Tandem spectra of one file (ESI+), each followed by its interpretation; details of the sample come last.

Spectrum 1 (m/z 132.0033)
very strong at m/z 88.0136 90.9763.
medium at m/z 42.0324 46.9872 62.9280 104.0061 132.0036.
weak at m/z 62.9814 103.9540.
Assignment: Unassigned. Retention time: 6.4 min.

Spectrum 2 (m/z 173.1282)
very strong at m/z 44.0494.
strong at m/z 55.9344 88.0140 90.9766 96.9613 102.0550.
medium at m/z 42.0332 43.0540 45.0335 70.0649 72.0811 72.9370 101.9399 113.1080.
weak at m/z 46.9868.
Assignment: The ion is C8H17N2O2+. Confidence 0.94. Retention time: 6.4 min.
Peak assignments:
42.0332 C2H4N+
43.0540 C3H7+
44.0494 C2H6N+
45.0335 C2H5O+
70.0649 C4H8N+
72.0811 C4H10N+
102.0550 C4H8NO2+
113.1080 C6H13N2+

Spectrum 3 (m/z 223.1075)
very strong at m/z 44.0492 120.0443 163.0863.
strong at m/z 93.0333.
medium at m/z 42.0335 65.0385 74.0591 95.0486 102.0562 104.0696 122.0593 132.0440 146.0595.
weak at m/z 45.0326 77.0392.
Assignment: C11H15N2O3+; most likely C11H14N2O3 as [M+H]+. No structure assigned. Confidence 0.92. Retention time: 6.3 min.
Peak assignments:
42.0335 C2H4N+
44.0492 C2H6N+
45.0326 C2H5O+
65.0385 C5H5+
74.0591 C3H8NO+
77.0392 C6H5+
93.0333 C6H5O+
95.0486 C6H7O+
104.0696 C4H10NO2+
120.0443 C7H6NO+
122.0593 C7H8NO+
132.0440 C8H6NO+
146.0595 C9H8NO+
163.0863 C9H11N2O+

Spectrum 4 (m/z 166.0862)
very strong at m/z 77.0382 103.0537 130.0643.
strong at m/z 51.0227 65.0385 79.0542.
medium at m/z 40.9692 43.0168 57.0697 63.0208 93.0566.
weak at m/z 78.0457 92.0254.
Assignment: C9H12NO2+; most likely C9H11NO2 as [M+H]+. No structure assigned. Confidence 0.94. Retention time: 6.6 min.
Peak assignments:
43.0168 C2H3O+
51.0227 C4H3+
57.0697 C4H9+
65.0385 C5H5+
77.0382 C6H5+
79.0542 C6H7+
103.0537 C8H7+
130.0643 C9H8N+

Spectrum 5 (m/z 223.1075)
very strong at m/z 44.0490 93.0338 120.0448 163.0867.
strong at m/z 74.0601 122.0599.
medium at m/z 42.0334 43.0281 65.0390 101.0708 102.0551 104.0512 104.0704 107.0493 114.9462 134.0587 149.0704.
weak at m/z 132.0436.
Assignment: C11H15N2O3+; most likely C11H14N2O3 as [M+H]+. No structure assigned. Confidence 0.91. Retention time: 6.4 min.
Peak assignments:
42.0334 C2H4N+
44.0490 C2H6N+
65.0390 C5H5+
74.0601 C3H8NO+
93.0338 C6H5O+
101.0708 C4H9N2O+
102.0551 C4H8NO2+
104.0704 C4H10NO2+
107.0493 C7H7O+
120.0448 C7H6NO+
122.0599 C7H8NO+
132.0436 C8H6NO+
149.0704 C8H9N2O+
163.0867 C9H11N2O+

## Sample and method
Species: Aspergillus section Flavi
Mass spectrometer: Agilent Quadrupole Time-of-Flight LC/MS
Medium: Czapek yeast agar (CYA)
Time: 7 days
Material: agar culture plugs
Extract: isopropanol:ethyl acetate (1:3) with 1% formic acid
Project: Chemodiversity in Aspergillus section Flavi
